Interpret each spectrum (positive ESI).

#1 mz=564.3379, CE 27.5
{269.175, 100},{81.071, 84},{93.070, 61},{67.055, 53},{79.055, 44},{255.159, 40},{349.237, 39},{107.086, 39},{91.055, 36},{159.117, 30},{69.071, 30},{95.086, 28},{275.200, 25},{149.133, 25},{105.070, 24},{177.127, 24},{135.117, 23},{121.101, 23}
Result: Likely formula C27H46O11 ([M+NH4]+, ion C27H50NO11+).
Peaks: 67.055 C5H7+; 69.071 C5H9+; 79.055 C6H7+; 81.071 C6H9+; 91.055 C7H7+; 93.070 C7H9+; 95.086 C7H11+; 105.070 C8H9+; 107.086 C8H11+; 121.101 C9H13+; 135.117 C10H15+; 149.133 C11H17+; 159.117 C12H15+; 177.127 C12H17O+; 255.159 C14H23O4+; 269.175 C15H25O4+; 275.200 C18H27O2+

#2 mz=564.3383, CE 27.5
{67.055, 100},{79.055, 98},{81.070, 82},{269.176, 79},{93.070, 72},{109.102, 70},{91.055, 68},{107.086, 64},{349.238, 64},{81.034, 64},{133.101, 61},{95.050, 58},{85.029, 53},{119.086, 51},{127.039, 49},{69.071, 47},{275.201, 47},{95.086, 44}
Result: Likely formula C27H46O11 ([M+NH4]+, ion C27H50NO11+).
Peaks: 67.055 C5H7+; 69.071 C5H9+; 79.055 C6H7+; 81.034 C5H5O+; 81.070 C6H9+; 85.029 C4H5O2+; 91.055 C7H7+; 93.070 C7H9+; 95.050 C6H7O+; 95.086 C7H11+; 107.086 C8H11+; 109.102 C8H13+; 119.086 C9H11+; 127.039 C6H7O3+; 133.101 C10H13+; 269.176 C15H25O4+; 275.201 C18H27O2+

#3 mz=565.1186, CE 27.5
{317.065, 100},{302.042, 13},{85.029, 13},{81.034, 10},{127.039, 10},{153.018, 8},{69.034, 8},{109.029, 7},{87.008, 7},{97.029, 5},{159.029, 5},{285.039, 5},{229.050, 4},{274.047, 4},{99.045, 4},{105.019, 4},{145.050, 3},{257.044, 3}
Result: [M+H]+ of C25H24O15: Isorhamnetin 3-(6''-malonylglucoside), COc1cc(-c2oc3cc(O)cc(O)c3c(=O)c2OC2OC(COC(=O)CC(=O)O)C(O)C(O)C2O)ccc1O, or an isomer much like it. Likely class: Flavonoids.
Possible structures for C25H24O15 [M+H]+ (probability): Isorhamnetin 3-(6''-malonylglucoside), COc1cc(-c2oc3cc(O)cc(O)c3c(=O)c2OC2OC(COC(=O)CC(=O)O)C(O)C(O)C2O)ccc1O, p=0.48; not listed, p=0.52
Peaks: 69.034 C4H5O+; 81.034 C5H5O+; 85.029 C4H5O2+; 87.008 C3H3O3+; 97.029 C5H5O2+; 109.029 C6H5O2+; 127.039 C6H7O3+; 153.018 C7H5O4+; 159.029 C6H7O5+; 229.050 C13H9O4+; 285.039 C15H9O6+; 302.042 C15H10O7+•; 317.065 C16H13O7+

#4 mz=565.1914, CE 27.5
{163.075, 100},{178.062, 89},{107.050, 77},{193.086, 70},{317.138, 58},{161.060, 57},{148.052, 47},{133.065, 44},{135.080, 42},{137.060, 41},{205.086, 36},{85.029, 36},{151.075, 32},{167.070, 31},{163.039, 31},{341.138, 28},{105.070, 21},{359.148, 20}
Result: The ion is C27H33O13+.
Peaks: 85.029 C4H5O2+; 105.070 C8H9+; 107.050 C7H7O+; 133.065 C9H9O+; 135.080 C9H11O+; 137.060 C8H9O2+; 148.052 C9H8O2+•; 151.075 C9H11O2+; 161.060 C10H9O2+; 163.039 C9H7O3+; 163.075 C10H11O2+; 167.070 C9H11O3+; 178.062 C10H10O3+•; 193.086 C11H13O3+; 205.086 C12H13O3+; 317.138 C18H21O5+; 341.138 C20H21O5+; 359.148 C20H23O6+

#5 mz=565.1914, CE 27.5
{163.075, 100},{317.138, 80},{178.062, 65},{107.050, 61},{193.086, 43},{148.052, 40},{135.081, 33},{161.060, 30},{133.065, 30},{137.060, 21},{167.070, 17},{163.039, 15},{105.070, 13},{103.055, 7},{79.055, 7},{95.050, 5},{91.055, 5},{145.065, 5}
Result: The ion is C27H33O13+.
Peaks: 79.055 C6H7+; 91.055 C7H7+; 95.050 C6H7O+; 103.055 C8H7+; 105.070 C8H9+; 107.050 C7H7O+; 133.065 C9H9O+; 135.081 C9H11O+; 137.060 C8H9O2+; 145.065 C10H9O+; 148.052 C9H8O2+•; 161.060 C10H9O2+; 163.039 C9H7O3+; 163.075 C10H11O2+; 167.070 C9H11O3+; 178.062 C10H10O3+•; 193.086 C11H13O3+; 317.138 C18H21O5+

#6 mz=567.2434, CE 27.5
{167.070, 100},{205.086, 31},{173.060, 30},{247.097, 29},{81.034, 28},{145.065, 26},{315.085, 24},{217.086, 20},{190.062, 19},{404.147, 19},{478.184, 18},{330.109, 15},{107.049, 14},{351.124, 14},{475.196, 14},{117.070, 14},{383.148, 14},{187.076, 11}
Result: Likely formula C28H38O12 ([M+H]+, ion C28H39O12+). Likely class: Furanoid lignans.
Possible structures for C28H38O12 [M+H]+ (probability): COc1cc(C2OCC3C(c4cc(OC)c(OC(CO)CO)c(OC)c4)OCC23)cc(OC)c1OC(CO)CO (in silico), p=0.12; not listed, p=0.88
Peaks: 81.034 C5H5O+; 107.049 C7H7O+; 117.070 C9H9+; 145.065 C10H9O+; 167.070 C9H11O3+; 173.060 C11H9O2+; 187.076 C12H11O2+; 190.062 C11H10O3+•; 205.086 C12H13O3+; 217.086 C13H13O3+; 247.097 C14H15O4+; 330.109 C18H18O6+•; 404.147 C21H24O8+•; 475.196 C25H31O9+; 478.184 C24H30O10+•

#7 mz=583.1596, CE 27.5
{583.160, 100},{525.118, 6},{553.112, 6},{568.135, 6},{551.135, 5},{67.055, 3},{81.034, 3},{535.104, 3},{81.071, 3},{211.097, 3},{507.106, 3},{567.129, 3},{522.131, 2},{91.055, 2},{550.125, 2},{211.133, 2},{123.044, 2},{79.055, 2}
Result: Likely formula C33H26O10 ([M+H]+, ion C33H27O10+).
Possible structures for C33H26O10 [M+H]+ (probability): Santalin A, COc1cc(O)ccc1-c1c(Cc2ccc(O)c(O)c2)c2oc3cc(O)c(O)cc3cc2c2c(OC)c(=O)c(OC)cc12, p=0.44; COc1cc(O)ccc1Cc1c(-c2ccc(O)c(O)c2)c2cc(OC)c(O)c(OC)c2c2cc3cc(O)c(=O)cc-3oc12, p=0.15; not listed, p=0.41
Peaks: 67.055 C5H7+; 79.055 C6H7+; 81.034 C5H5O+; 81.071 C6H9+; 91.055 C7H7+; 123.044 C7H7O2+; 211.097 C11H15O4+; 507.106 C30H19O8+; 522.131 C31H22O8+•; 525.118 C30H21O9+; 535.104 C31H19O9+; 550.125 C32H22O9+•; 551.135 C32H23O9+; 553.112 C31H21O10+; 567.129 C32H23O10+; 568.135 C32H24O10+•; 583.160 C33H27O10+ precursor

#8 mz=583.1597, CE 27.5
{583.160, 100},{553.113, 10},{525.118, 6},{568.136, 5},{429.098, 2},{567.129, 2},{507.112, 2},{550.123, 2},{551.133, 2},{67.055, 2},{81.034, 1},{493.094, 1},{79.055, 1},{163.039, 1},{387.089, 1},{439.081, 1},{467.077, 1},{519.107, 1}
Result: Likely formula C33H26O10 ([M+H]+, ion C33H27O10+).
Peaks: 67.055 C5H7+; 79.055 C6H7+; 81.034 C5H5O+; 163.039 C9H7O3+; 429.098 C25H17O7+; 439.081 C26H15O7+; 467.077 C27H15O8+; 519.107 C31H19O8+; 525.118 C30H21O9+; 551.133 C32H23O9+; 553.113 C31H21O10+; 567.129 C32H23O10+; 568.136 C32H24O10+•; 583.160 C33H27O10+ precursor

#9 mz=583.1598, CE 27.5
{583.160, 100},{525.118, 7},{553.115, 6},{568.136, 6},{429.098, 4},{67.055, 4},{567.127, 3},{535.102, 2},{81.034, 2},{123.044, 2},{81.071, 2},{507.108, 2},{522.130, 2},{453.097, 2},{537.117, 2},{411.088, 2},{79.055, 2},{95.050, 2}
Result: Likely formula C33H26O10 ([M+H]+, ion C33H27O10+).
Peaks: 67.055 C5H7+; 79.055 C6H7+; 81.034 C5H5O+; 81.071 C6H9+; 95.050 C6H7O+; 123.044 C7H7O2+; 429.098 C25H17O7+; 453.097 C27H17O7+; 507.108 C30H19O8+; 522.130 C31H22O8+•; 525.118 C30H21O9+; 535.102 C31H19O9+; 537.117 C31H21O9+; 553.115 C31H21O10+; 568.136 C32H24O10+•; 583.160 C33H27O10+ precursor

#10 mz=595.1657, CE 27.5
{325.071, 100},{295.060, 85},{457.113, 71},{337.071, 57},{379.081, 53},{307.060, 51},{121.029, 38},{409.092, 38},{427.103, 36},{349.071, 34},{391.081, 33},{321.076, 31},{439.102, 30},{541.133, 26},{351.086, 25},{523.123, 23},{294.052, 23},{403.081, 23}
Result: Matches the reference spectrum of Vicenin 2. Formula C27H30O15, ion [M+H]+, structure O=c1cc(-c2ccc(O)cc2)oc2c(C3OC(CO)C(O)C(O)C3O)c(O)c(C3OC(CO)C(O)C(O)C3O)c(O)c12. Alternative with the same formula: 5,7-dihydroxy-3-(4-hydroxyphenyl)-6,8-bis[3,4,5-trihydroxy-6-(hydroxymethyl)oxan-2-yl]chromen-4-one (O=c1c(-c2ccc(O)cc2)coc2c(C3OC(CO)C(O)C(O)C3O)c(O)c(C3OC(CO)C(O)C(O)C3O)c(O)c12). Class: Phenylpropanoids and polyketides > Flavonoids.
Peaks: 121.029 C7H5O2+; 294.052 C17H10O5+•; 295.060 C17H11O5+; 307.060 C18H11O5+; 321.076 C19H13O5+; 325.071 C18H13O6+; 337.071 C19H13O6+; 351.086 C20H15O6+; 427.103 C22H19O9+; 457.113 C23H21O10+; 523.123 C27H23O11+; 541.133 C27H25O12+

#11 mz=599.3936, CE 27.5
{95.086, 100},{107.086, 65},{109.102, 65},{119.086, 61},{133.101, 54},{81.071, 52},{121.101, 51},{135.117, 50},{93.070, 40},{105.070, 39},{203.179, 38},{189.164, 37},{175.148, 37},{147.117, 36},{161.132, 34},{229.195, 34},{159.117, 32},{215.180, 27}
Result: The ion is C36H55O7+.
Peaks: 81.071 C6H9+; 93.070 C7H9+; 95.086 C7H11+; 105.070 C8H9+; 107.086 C8H11+; 109.102 C8H13+; 119.086 C9H11+; 121.101 C9H13+; 133.101 C10H13+; 135.117 C10H15+; 147.117 C11H15+; 159.117 C12H15+; 161.132 C12H17+; 175.148 C13H19+; 189.164 C14H21+; 203.179 C15H23+; 215.180 C16H23+; 229.195 C17H25+

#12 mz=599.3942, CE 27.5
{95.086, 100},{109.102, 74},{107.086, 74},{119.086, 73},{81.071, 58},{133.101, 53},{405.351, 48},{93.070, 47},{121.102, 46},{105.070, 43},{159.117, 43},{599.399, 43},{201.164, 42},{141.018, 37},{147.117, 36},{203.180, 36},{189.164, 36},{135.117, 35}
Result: The ion is C36H55O7+.
Peaks: 81.071 C6H9+; 93.070 C7H9+; 95.086 C7H11+; 105.070 C8H9+; 107.086 C8H11+; 109.102 C8H13+; 119.086 C9H11+; 121.102 C9H13+; 133.101 C10H13+; 135.117 C10H15+; 141.018 C6H5O4+; 147.117 C11H15+; 159.117 C12H15+; 189.164 C14H21+; 201.164 C15H21+; 203.180 C15H23+; 405.351 C30H45+; 599.399 C36H55O7+ precursor

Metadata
Source given for the study: Indigofera bungeana
MS platform: Q Exactive
Project: Reference metabolome of Indigofera bungeana, several tissues, redundant spectra removed
